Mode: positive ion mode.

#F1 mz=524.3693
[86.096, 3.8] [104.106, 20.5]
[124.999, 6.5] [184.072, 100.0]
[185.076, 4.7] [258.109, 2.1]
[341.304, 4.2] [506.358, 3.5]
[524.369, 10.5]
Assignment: Level 3: LPC 18:0 | C26H54NO7P | [M+H]+. Branching and the place of the chain on the backbone are not determined. Observed at 7.4 min.
Assigned peaks: 104.106 = C5H14NO+; 124.999 = C2H6O4P+; 341.304 = C21H41O3+; 524.369 = precursor

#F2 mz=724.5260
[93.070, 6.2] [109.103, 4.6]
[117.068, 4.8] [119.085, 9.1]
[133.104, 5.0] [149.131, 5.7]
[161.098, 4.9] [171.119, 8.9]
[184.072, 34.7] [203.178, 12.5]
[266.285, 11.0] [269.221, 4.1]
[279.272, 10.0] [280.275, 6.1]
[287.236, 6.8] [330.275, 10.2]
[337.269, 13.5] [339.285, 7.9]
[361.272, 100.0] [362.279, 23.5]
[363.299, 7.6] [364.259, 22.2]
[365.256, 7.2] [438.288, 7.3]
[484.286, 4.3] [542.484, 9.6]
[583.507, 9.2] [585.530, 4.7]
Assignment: The ion is C41H75NO7P+. Class: Glycerophospholipids. Estimated probability 1.00. Observed at 7.9 min.
Assigned peaks: 93.070 = C7H9+; 119.085 = C9H11+; 149.131 = C11H17+; 203.178 = C15H23+; 287.236 = C20H31O+; 330.275 = C22H36NO+; 361.272 = C23H37O3+; 362.279 = C19H41NO3P+; 363.299 = C20H44O3P+; 364.259 = C18H39NO4P+

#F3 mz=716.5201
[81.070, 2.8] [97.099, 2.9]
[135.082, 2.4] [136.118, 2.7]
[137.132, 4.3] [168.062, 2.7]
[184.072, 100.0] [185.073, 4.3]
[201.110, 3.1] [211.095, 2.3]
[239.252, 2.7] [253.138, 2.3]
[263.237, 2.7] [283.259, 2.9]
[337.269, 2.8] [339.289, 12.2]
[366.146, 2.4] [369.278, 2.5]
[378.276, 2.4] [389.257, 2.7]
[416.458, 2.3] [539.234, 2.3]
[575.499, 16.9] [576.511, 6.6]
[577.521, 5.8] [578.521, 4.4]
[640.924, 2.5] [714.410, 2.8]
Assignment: The ion is C39H75NO8P+. Estimated probability 0.99. Observed at 7.9 min.
Assigned peaks: 137.132 = C10H17+; 339.289 = C24H37N+•; 575.499 = C37H67O4+

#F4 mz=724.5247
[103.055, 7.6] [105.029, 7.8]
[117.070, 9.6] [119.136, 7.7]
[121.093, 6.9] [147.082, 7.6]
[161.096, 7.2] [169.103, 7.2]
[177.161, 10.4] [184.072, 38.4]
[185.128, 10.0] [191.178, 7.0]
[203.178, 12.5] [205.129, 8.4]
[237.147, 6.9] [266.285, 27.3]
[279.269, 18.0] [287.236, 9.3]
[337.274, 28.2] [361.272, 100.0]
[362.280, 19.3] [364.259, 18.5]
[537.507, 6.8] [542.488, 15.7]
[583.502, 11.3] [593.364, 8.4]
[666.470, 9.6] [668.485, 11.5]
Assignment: The ion is C41H75NO7P+. Class: Glycerophospholipids. Estimated probability 0.98. Observed at 7.5 min.
Assigned peaks: 191.178 = C14H23+; 203.178 = C15H23+; 237.147 = C14H21O3+; 287.236 = C20H31O+; 337.274 = C24H35N+•; 361.272 = C23H37O3+; 542.488 = C36H64NO2+; 583.502 = C39H67O3+

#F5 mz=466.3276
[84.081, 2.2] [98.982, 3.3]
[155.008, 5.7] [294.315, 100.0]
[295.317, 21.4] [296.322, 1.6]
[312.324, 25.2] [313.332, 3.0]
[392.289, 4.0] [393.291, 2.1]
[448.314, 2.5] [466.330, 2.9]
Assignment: Ion C23H49NO6P+, likely [M+H]+ of C23H48NO6P; structure open. Class: Glycerophospholipids. Estimated probability 0.98. Observed at 7.6 min.
Structure candidates for C23H48NO6P [M+H]+, most likely first: CCCCCCCCC=CCCCCCCCCNCCOP(=O)(O)OCC(O)CO (in silico) 0.09; none of these 0.91
Assigned peaks: 294.315 = C20H40N+; 312.324 = C20H42NO+; 392.289 = C20H43NO4P+; 466.330 = precursor

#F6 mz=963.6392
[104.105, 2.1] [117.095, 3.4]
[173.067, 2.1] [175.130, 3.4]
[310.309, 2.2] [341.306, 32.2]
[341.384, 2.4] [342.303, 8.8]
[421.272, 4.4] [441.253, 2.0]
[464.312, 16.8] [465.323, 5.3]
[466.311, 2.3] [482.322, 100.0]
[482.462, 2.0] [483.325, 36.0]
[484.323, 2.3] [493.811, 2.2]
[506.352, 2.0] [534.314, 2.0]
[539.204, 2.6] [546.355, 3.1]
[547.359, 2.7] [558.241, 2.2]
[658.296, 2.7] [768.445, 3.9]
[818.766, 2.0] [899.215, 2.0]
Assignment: The ion is C46H97N2O14P2+. Class: Glycerophospholipids. Estimated probability 0.95. Observed at 7.4 min.

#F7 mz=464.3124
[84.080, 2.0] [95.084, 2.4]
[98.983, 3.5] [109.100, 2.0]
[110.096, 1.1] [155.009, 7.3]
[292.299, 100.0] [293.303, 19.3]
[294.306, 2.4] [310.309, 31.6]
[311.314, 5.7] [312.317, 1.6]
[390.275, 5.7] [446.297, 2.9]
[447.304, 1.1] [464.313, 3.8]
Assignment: LPE O-18:2, C23H46NO6P, [M+H]+ (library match). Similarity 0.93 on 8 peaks. Observed at 7.1 min.
Assigned peaks: 155.009 = C3H8O5P+; 292.299 = C20H38N+; 310.309 = C20H40NO+; 390.275 = C20H41NO4P+; 464.313 = precursor

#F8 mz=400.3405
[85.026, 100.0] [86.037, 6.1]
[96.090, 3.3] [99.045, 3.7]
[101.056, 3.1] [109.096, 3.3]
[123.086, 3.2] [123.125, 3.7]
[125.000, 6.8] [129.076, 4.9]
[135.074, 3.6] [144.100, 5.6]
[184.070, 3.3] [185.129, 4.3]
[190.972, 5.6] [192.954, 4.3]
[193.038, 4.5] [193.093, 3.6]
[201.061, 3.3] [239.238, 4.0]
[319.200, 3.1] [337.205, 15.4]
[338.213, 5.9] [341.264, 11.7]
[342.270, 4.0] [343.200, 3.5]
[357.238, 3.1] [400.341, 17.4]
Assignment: [M+H]+ of CAR 16:0, C23H45NO4 (rule-based lipid annotation). Observed at 7.5 min.
Assigned peaks: 144.100 = C7H14NO2+; 400.341 = precursor

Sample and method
Species: Homo sapiens
MS platform: maXis
Preparation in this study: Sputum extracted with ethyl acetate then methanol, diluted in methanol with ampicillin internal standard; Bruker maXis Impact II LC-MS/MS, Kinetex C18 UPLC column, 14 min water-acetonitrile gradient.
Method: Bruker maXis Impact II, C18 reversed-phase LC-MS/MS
Extract: ethyl acetate and methanol
Material: sputum
Clinical group: cystic fibrosis
Title: Longitudinal CF Sputum Samples
Repository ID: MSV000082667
